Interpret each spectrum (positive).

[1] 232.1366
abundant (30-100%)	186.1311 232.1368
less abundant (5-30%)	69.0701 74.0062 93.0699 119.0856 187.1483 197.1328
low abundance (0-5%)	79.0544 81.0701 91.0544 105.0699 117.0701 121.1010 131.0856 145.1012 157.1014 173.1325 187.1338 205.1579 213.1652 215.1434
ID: C11H22NO2S+; most likely C11H21NO2S as [M+H]+. No structure assigned. Confidence 0.91. Observed at 229 s.
Structure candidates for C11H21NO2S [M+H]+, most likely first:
- 2-heptyl-1,3-thiazolidine-4-carboxylic acid, CCCCCCCC1NC(C(=O)O)CS1 0.34
- 2-hexyl-1,3-thiazinane-4-carboxylic acid, CCCCCCC1NC(C(=O)O)CCS1 0.03
- not listed 0.63
Annotated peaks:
- 69.0701: C5H9+
- 74.0062: C2H4NS+
- 93.0699: C7H9+
- 105.0699: C8H9+
- 119.0856: C9H11+
- 145.1012: C11H13+ loss of H9NO2S
- 186.1311: C10H20NS+ loss of CH2O2
- 232.1368: precursor

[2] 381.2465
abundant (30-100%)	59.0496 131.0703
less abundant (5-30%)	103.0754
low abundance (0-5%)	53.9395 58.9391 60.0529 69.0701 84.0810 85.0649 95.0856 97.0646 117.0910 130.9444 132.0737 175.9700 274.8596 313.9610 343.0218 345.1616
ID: C18H37O8+; most likely C18H36O8 as [M+H]+. No structure assigned. Confidence 0.96. Observed at 234 s.
Structure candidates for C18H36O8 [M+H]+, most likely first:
- CC(O)COC(C)COC(C)COC(C)COC(C)COC(C)C(=O)O (in silico) 0.18
- CC(O)COC(C)COC(C)COC(C)C(=O)OC(C)COC(C)CO 0.05
- CC(O)COC(C)COC(C)COC(C)COC(C)COCCC(=O)O 0.03
- not listed 0.74
Annotated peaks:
- 59.0496: C3H7O+
- 103.0754: C5H11O2+
- 117.0910: C6H13O2+
- 131.0703: C6H11O3+

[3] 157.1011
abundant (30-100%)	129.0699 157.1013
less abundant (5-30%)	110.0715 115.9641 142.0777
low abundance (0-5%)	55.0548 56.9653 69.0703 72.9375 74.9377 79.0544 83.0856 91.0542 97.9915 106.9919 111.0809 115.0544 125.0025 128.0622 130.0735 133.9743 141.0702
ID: Composition C12H13+; not identified further. Confidence 1.00. Observed at 243 s.
Annotated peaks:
- 91.0542: C7H7+ loss of C5H6
- 115.0544: C9H7+ loss of C3H6
- 129.0699: C10H9+ loss of C2H4
- 141.0702: C11H9+ loss of CH4
- 142.0777: C11H10+•
- 157.1013: precursor

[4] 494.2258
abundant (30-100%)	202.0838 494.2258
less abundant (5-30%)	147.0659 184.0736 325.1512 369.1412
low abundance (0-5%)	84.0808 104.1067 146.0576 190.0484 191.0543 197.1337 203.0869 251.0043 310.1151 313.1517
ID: Not annotated. Observed at 230 s.

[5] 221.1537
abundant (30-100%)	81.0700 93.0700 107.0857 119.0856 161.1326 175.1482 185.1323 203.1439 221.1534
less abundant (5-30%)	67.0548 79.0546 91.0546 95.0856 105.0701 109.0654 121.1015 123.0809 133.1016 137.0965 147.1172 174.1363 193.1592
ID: Composition C14H21O2+; not identified further. Confidence 1.00. Observed at 232 s.
Annotated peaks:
- 67.0548: C5H7+
- 79.0546: C6H7+
- 81.0700: C6H9+
- 91.0546: C7H7+
- 93.0700: C7H9+
- 95.0856: C7H11+
- 105.0701: C8H9+
- 107.0857: C8H11+
- 109.0654: C7H9O+
- 119.0856: C9H11+
- 121.1015: C9H13+
- 123.0809: C8H11O+ loss of C6H10O
- 133.1016: C10H13+ loss of C4H8O2
- 137.0965: C9H13O+ loss of C5H8O
- 147.1172: C11H15+ loss of C3H6O2
- 161.1326: C12H17+ loss of C2H4O2
- 175.1482: C13H19+ loss of CH2O2
- 185.1323: C14H17+ loss of 2 H2O
- 193.1592: C13H21O+ loss of CO
- 203.1439: C14H19O+ loss of H2O
- 221.1534: precursor

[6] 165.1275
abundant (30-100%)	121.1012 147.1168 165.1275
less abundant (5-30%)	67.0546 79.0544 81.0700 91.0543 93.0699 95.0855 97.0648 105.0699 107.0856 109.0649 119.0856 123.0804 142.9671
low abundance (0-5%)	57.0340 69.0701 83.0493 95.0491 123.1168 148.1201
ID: Composition C11H17O+; not identified further. Likely class: Organooxygen compounds. Possibly formed in the source. Confidence 1.00. Observed at 244 s.
Annotated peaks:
- 57.0340: C3H5O+
- 67.0546: C5H7+ loss of C6H10O
- 69.0701: C5H9+ loss of C6H8O
- 79.0544: C6H7+ loss of C5H10O
- 81.0700: C6H9+ loss of C5H8O
- 83.0493: C5H7O+ loss of C6H10
- 91.0543: C7H7+ loss of C4H10O
- 93.0699: C7H9+ loss of C4H8O
- 95.0491: C6H7O+ loss of C5H10
- 95.0855: C7H11+ loss of C4H6O
- 97.0648: C6H9O+ loss of C5H8
- 105.0699: C8H9+ loss of C3H8O
- 107.0856: C8H11+ loss of C3H6O
- 109.0649: C7H9O+ loss of C4H8
- 119.0856: C9H11+ loss of C2H6O
- 121.1012: C9H13+ loss of C2H4O
- 123.0804: C8H11O+ loss of C3H6
- 123.1168: C9H15+ loss of C2H2O
- 147.1168: C11H15+ loss of H2O
- 165.1275: precursor

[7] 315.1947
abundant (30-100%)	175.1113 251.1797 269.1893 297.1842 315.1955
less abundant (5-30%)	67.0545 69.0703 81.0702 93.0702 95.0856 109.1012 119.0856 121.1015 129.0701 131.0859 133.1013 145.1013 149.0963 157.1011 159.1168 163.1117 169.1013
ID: Composition C20H27O3+; not identified further. Confidence 1.00. Observed at 239 s.
Annotated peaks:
- 67.0545: C5H7+
- 69.0703: C5H9+
- 81.0702: C6H9+
- 93.0702: C7H9+
- 95.0856: C7H11+
- 109.1012: C8H13+
- 119.0856: C9H11+
- 121.1015: C9H13+
- 129.0701: C10H9+
- 131.0859: C10H11+
- 133.1013: C10H13+
- 145.1013: C11H13+
- 149.0963: C10H13O+
- 157.1011: C12H13+
- 159.1168: C12H15+
- 163.1117: C11H15O+
- 169.1013: C13H13+
- 175.1113: C12H15O+
- 251.1797: C19H23+ loss of CH2O2 + H2O
- 269.1893: C19H25O+ loss of CH2O2
- 297.1842: C20H25O2+ loss of H2O
- 315.1955: precursor

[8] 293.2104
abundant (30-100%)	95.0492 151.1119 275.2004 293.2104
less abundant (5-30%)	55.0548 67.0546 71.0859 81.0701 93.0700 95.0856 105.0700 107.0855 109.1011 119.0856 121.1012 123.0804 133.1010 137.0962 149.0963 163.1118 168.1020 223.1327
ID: Composition C18H29O3+; not identified further. Confidence 1.00. Observed at 235 s.
Annotated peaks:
- 55.0548: C4H7+
- 67.0546: C5H7+
- 71.0859: C5H11+
- 81.0701: C6H9+
- 93.0700: C7H9+
- 95.0492: C6H7O+
- 95.0856: C7H11+
- 105.0700: C8H9+
- 107.0855: C8H11+
- 109.1011: C8H13+
- 119.0856: C9H11+
- 121.1012: C9H13+
- 123.0804: C8H11O+
- 133.1010: C10H13+
- 137.0962: C9H13O+
- 149.0963: C10H13O+
- 151.1119: C10H15O+
- 163.1118: C11H15O+
- 223.1327: C13H19O3+ loss of C5H10
- 275.2004: C18H27O2+ loss of H2O
- 293.2104: precursor

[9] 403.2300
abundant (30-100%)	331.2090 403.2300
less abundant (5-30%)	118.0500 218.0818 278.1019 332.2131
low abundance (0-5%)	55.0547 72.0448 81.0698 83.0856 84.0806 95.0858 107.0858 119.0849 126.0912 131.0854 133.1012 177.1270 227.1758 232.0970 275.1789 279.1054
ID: C18H36NaO8+; most likely C18H36O8 as [M+Na]+. No structure assigned. Likely class: Carboxylic acids and derivatives. Confidence 0.93. Observed at 235 s.
Structure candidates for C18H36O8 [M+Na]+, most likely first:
- CCC(C)COCCOCCOCCOCCOCCOCCC(=O)O 0.30
- CCCCCOCCOCCOCCOCCOCCOCCC(=O)O 0.30
- not listed 0.40
Annotated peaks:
- 331.2090: C15H32NaO6+ loss of C3H4O2
- 403.2300: precursor

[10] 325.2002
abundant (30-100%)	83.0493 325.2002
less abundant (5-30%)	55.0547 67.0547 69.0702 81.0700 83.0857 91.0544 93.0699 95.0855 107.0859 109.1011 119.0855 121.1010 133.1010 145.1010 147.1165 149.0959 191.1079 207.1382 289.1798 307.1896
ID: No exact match. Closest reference: FA 18:2;O3 ([M+H-H2O]+ 311.2217), shifted by +13.9793 (+O -H2). (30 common, 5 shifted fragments) That gives C18H29O5+. Treat the relationship as a lead only. Observed at 229 s.
Annotated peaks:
- 55.0547: C4H7+
- 67.0547: C5H7+
- 69.0702: C5H9+
- 81.0700: C6H9+
- 83.0493: C5H7O+
- 83.0857: C6H11+
- 91.0544: C7H7+
- 93.0699: C7H9+
- 95.0855: C7H11+
- 107.0859: C8H11+
- 109.1011: C8H13+
- 119.0855: C9H11+
- 121.1010: C9H13+
- 133.1010: C10H13+
- 145.1010: C11H13+
- 147.1165: C11H15+
- 149.0959: C10H13O+
- 289.1798: C18H25O3+ loss of 2 H2O
- 307.1896: C18H27O4+ loss of H2O
- 325.2002: precursor

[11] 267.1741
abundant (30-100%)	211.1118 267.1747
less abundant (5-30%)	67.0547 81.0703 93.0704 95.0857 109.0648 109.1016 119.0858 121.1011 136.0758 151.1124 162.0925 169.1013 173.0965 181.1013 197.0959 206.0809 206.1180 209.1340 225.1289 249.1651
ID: Composition C19H23O+; not identified further. Confidence 0.99. Observed at 242 s.
Structure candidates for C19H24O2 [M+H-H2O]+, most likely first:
- Methyltrienolone, CC1(O)CCC2C3CCC4=CC(=O)CCC4=C3C=CC21C 0.39
- CC(=O)c1ccc2c(c1)CCC1C(C)(CO)C=CCC21C (in silico) 0.05
- CC(=O)c1ccc2c(c1)C=C1CCC(O)C(C)(C)C1CC2 0.03
- not listed 0.53
Annotated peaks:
- 67.0547: C5H7+
- 81.0703: C6H9+
- 93.0704: C7H9+
- 95.0857: C7H11+
- 109.0648: C7H9O+
- 109.1016: C8H13+
- 119.0858: C9H11+
- 121.1011: C9H13+
- 151.1124: C10H15O+
- 169.1013: C13H13+ loss of C6H10O
- 173.0965: C12H13O+ loss of C7H10
- 181.1013: C14H13+ loss of C5H10O
- 197.0959: C14H13O+ loss of C5H10
- 211.1118: C15H15O+ loss of C4H8
- 267.1747: precursor

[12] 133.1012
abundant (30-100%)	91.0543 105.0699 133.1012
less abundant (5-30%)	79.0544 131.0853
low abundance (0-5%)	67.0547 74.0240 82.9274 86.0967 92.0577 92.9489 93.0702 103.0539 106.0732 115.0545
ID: Composition C10H13+; not identified further. Confidence 1.00. Observed at 245 s.
Annotated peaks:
- 79.0544: C6H7+ loss of C4H6
- 91.0543: C7H7+ loss of C3H6
- 105.0699: C8H9+ loss of C2H4
- 133.1012: precursor

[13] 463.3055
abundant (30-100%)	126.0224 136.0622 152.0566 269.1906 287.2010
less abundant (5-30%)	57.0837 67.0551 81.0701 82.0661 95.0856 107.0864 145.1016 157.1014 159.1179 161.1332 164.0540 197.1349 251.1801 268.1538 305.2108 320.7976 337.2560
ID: Composition C27H43O6+; not identified further. Confidence 0.97. Observed at 237 s.
Structure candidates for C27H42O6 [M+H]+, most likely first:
- CC1COC2(OC3CC4C5CC=C6CC(O)CC(O)C6(C)C5CCC4(C)C3C2C)C(O)C1O 0.13
- not listed 0.87
Annotated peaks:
- 67.0551: C5H7+
- 81.0701: C6H9+
- 95.0856: C7H11+
- 107.0864: C8H11+
- 145.1016: C11H13+
- 157.1014: C12H13+
- 159.1179: C12H15+
- 161.1332: C12H17+
- 251.1801: C19H23+
- 269.1906: C19H25O+
- 287.2010: C19H27O2+
- 305.2108: C19H29O3+

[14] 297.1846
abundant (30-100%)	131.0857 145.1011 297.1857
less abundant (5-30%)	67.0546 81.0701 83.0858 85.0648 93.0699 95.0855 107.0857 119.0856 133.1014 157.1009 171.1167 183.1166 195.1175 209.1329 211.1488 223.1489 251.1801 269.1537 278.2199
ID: Composition C20H25O2+; not identified further. Confidence 1.00. Observed at 239 s.
Annotated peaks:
- 67.0546: C5H7+
- 81.0701: C6H9+
- 83.0858: C6H11+
- 85.0648: C5H9O+
- 93.0699: C7H9+
- 95.0855: C7H11+
- 107.0857: C8H11+
- 119.0856: C9H11+
- 131.0857: C10H11+
- 133.1014: C10H13+
- 145.1011: C11H13+
- 157.1009: C12H13+
- 171.1167: C13H15+
- 183.1166: C14H15+
- 195.1175: C15H15+
- 209.1329: C16H17+ loss of C4H8O2
- 211.1488: C16H19+ loss of C4H6O2
- 223.1489: C17H19+ loss of C3H6O2
- 251.1801: C19H23+ loss of CH2O2
- 269.1537: C18H21O2+ loss of C2H4
- 297.1857: precursor

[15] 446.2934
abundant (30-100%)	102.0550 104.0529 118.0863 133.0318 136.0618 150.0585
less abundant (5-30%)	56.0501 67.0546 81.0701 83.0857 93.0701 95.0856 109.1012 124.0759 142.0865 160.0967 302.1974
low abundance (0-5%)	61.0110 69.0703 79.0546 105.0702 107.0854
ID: C23H44NO5S+; most likely C23H43NO5S as [M+H]+. No structure assigned. Likely class: Carboxylic acids and derivatives. Confidence 0.92. Observed at 239 s.
Annotated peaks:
- 56.0501: C3H6N+
- 67.0546: C5H7+
- 81.0701: C6H9+
- 83.0857: C6H11+
- 93.0701: C7H9+
- 95.0856: C7H11+
- 102.0550: C4H8NO2+
- 104.0529: C4H10NS+
- 109.1012: C8H13+
- 118.0863: C5H12NO2+
- 124.0759: C7H10NO+
- 133.0318: C5H9O2S+
- 142.0865: C7H12NO2+
- 150.0585: C5H12NO2S+
- 160.0967: C7H14NO3+
- 302.1974: C15H28NO5+

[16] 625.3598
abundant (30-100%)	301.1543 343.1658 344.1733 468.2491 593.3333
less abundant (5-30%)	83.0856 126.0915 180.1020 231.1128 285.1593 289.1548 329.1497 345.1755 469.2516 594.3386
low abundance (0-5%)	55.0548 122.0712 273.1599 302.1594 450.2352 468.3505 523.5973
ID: C34H49N4O7+; most likely C34H48N4O7 as [M+H]+. No structure assigned. Likely class: Tetrapyrroles and derivatives. Confidence 0.98. Observed at 232 s.
Annotated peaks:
- 83.0856: C6H11+
- 126.0915: C7H12NO+
- 180.1020: C10H14NO2+
- 231.1128: C13H15N2O2+
- 273.1599: C16H21N2O2+
- 285.1593: C17H21N2O2+
- 289.1548: C16H21N2O3+
- 301.1543: C17H21N2O3+
- 329.1497: C18H21N2O4+
- 343.1658: C19H23N2O4+
- 344.1733: C19H24N2O4+•
- 468.2491: C26H34N3O5+
- 593.3333: C33H45N4O6+ loss of CH4O

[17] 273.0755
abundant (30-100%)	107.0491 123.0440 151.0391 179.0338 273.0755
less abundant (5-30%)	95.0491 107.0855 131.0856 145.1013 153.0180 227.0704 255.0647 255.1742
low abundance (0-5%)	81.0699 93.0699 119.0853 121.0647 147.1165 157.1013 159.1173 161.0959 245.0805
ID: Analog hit: Dihydrodaidzein | O=C1c2ccc(O)cc2OCC1c1ccc(O)cc1 | [M+H]+ | delta +15.9949 | +O. 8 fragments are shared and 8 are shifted. Likely C15H12O5, observed as [M+H]+. The link is tentative. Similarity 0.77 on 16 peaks. Observed at 241 s.
Annotated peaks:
- 93.0699: C7H9+
- 95.0491: C6H7O+
- 107.0491: C7H7O+
- 121.0647: C8H9O+
- 123.0440: C7H7O2+
- 151.0391: C8H7O3+
- 153.0180: C7H5O4+
- 179.0338: C9H7O4+ loss of C6H6O
- 227.0704: C14H11O3+ loss of CH2O2
- 245.0805: C14H13O4+ loss of CO
- 255.0647: C15H11O4+ loss of H2O
- 273.0755: precursor

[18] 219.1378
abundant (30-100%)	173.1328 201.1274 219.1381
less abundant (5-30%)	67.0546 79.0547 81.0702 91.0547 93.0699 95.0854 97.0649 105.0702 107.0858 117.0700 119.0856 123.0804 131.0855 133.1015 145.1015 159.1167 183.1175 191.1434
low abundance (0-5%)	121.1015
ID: Composition C14H19O2+; not identified further. Confidence 1.00. Observed at 234 s.
Annotated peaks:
- 67.0546: C5H7+
- 79.0547: C6H7+
- 81.0702: C6H9+
- 91.0547: C7H7+
- 93.0699: C7H9+
- 95.0854: C7H11+
- 97.0649: C6H9O+
- 105.0702: C8H9+
- 107.0858: C8H11+
- 117.0700: C9H9+
- 119.0856: C9H11+
- 121.1015: C9H13+ loss of C5H6O2
- 123.0804: C8H11O+ loss of C6H8O
- 131.0855: C10H11+ loss of C4H8O2
- 133.1015: C10H13+ loss of C4H6O2
- 145.1015: C11H13+ loss of C3H6O2
- 159.1167: C12H15+ loss of C2H4O2
- 173.1328: C13H17+ loss of CH2O2
- 183.1175: C14H15+ loss of 2 H2O
- 191.1434: C13H19O+ loss of CO
- 201.1274: C14H17O+ loss of H2O
- 219.1381: precursor

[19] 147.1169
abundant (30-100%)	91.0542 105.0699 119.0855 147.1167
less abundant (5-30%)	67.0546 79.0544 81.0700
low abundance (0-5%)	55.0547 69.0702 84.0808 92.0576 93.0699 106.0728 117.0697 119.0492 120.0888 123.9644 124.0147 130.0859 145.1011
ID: Composition C11H15+; not identified further. Possibly formed in the source. Confidence 1.00. Observed at 243 s.
Annotated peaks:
- 55.0547: C4H7+ loss of C7H8
- 67.0546: C5H7+ loss of C6H8
- 69.0702: C5H9+ loss of C6H6
- 79.0544: C6H7+ loss of C5H8
- 81.0700: C6H9+ loss of C5H6
- 91.0542: C7H7+ loss of C4H8
- 93.0699: C7H9+ loss of C4H6
- 105.0699: C8H9+ loss of C3H6
- 119.0855: C9H11+ loss of C2H4
- 147.1167: precursor

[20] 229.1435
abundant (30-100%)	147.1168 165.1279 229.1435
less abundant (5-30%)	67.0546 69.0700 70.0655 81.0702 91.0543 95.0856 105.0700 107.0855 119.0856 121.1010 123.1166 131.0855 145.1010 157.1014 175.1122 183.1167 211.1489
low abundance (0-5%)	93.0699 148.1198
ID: Level 3: C12H20O4 | [M+H]+ | FA 12:2;O2 or isomer. Class: fatty acid. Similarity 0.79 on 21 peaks. Observed at 242 s.
Annotated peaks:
- 67.0546: C5H7+
- 69.0700: C5H9+
- 81.0702: C6H9+
- 91.0543: C7H7+
- 93.0699: C7H9+
- 95.0856: C7H11+
- 105.0700: C8H9+
- 107.0855: C8H11+
- 119.0856: C9H11+
- 121.1010: C9H13+
- 123.1166: C9H15+
- 131.0855: C10H11+ loss of C2H10O4
- 147.1168: C11H15+ loss of CH6O4
- 157.1014: C12H13+ loss of H8O4
- 165.1279: C11H17O+ loss of CH2O2 + H2O
- 175.1122: C12H15O+ loss of 3 H2O
- 229.1435: precursor

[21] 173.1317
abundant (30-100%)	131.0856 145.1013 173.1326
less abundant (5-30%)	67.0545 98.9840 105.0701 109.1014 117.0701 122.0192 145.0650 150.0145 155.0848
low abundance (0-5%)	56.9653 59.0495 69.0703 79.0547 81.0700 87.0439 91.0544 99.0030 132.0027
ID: Composition C13H17+; not identified further. Confidence 0.99. Observed at 234 s.
Annotated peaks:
- 67.0545: C5H7+
- 69.0703: C5H9+
- 79.0547: C6H7+ loss of C7H10
- 81.0700: C6H9+ loss of C7H8
- 91.0544: C7H7+ loss of C6H10
- 105.0701: C8H9+ loss of C5H8
- 109.1014: C8H13+ loss of C5H4
- 117.0701: C9H9+ loss of C4H8
- 131.0856: C10H11+ loss of C3H6
- 145.1013: C11H13+ loss of C2H4
- 173.1326: precursor

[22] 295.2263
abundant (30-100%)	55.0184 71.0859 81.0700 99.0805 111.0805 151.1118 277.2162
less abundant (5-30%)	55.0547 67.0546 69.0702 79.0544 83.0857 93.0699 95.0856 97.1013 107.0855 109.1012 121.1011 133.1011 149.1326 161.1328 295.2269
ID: Composition C18H31O3+; not identified further. Confidence 1.00. Observed at 230 s.
Annotated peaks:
- 55.0184: C3H3O+
- 55.0547: C4H7+
- 67.0546: C5H7+
- 69.0702: C5H9+
- 71.0859: C5H11+
- 79.0544: C6H7+
- 81.0700: C6H9+
- 83.0857: C6H11+
- 93.0699: C7H9+
- 95.0856: C7H11+
- 97.1013: C7H13+
- 99.0805: C6H11O+
- 107.0855: C8H11+
- 109.1012: C8H13+
- 111.0805: C7H11O+
- 121.1011: C9H13+
- 133.1011: C10H13+
- 149.1326: C11H17+
- 151.1118: C10H15O+
- 161.1328: C12H17+
- 277.2162: C18H29O2+ loss of H2O
- 295.2269: precursor

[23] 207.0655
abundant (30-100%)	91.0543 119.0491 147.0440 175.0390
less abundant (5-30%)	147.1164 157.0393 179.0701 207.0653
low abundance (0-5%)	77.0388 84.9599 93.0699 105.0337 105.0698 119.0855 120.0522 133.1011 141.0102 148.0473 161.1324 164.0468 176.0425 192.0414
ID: Neutral formula C11H12O5 ([M+H-H2O]+); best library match Sinapic acid, SMILES c1(C=CC(=O)O)cc(OC)c(O)c(OC)c1. Compound class: Phenylpropanoids and polyketides > Cinnamic acids and derivatives. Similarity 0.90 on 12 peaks. Observed at 237 s.
Annotated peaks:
- 77.0388: C6H5+ phenyl
- 91.0543: C7H7+ benzyl/tropylium
- 105.0337: C7H5O+
- 119.0491: C8H7O+ loss of C3H4O3
- 147.0440: C9H7O2+ coumaroyl acylium
- 175.0390: C10H7O3+ loss of CH4O
- 179.0701: C10H11O3+ loss of CO
- 207.0653: precursor

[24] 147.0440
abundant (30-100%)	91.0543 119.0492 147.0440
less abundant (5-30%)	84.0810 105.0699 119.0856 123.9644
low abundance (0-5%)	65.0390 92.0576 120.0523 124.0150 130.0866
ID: Composition C9H7O2+; not identified further. Confidence 1.00. Observed at 231 s.
Annotated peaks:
- 91.0543: C7H7+ loss of C2O2
- 119.0492: C8H7O+ loss of CO
- 147.0440: precursor

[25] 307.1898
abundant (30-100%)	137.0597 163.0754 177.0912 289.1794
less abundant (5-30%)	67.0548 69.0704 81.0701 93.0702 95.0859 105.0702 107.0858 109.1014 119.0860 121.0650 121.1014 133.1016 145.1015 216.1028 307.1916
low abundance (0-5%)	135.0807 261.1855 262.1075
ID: Composition C18H27O4+; not identified further. Confidence 0.99. Observed at 237 s.
Annotated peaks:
- 67.0548: C5H7+
- 69.0704: C5H9+
- 81.0701: C6H9+
- 93.0702: C7H9+
- 95.0859: C7H11+
- 105.0702: C8H9+
- 107.0858: C8H11+
- 109.1014: C8H13+
- 119.0860: C9H11+
- 121.0650: C8H9O+
- 121.1014: C9H13+
- 133.1016: C10H13+
- 135.0807: C9H11O+
- 137.0597: C8H9O2+
- 145.1015: C11H13+
- 163.0754: C10H11O2+
- 177.0912: C11H13O2+
- 261.1855: C17H25O2+ loss of CH2O2
- 289.1794: C18H25O3+ loss of H2O
- 307.1916: precursor

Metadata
Species: Mus musculus
Instrument: Q Exactive
Study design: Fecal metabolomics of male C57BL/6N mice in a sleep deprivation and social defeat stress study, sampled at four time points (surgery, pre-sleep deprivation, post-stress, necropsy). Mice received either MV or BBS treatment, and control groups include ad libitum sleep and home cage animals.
Time: surgery
Latitude and longitude as deposited: 42.06 N, 87.67 W
Method: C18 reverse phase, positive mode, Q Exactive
Extract: methanol-water (1:1)
Treatment: MV
Sleep: ad libitum
Material: stool
Strain: C57BL/6N
Study: ONR Primary - Stool
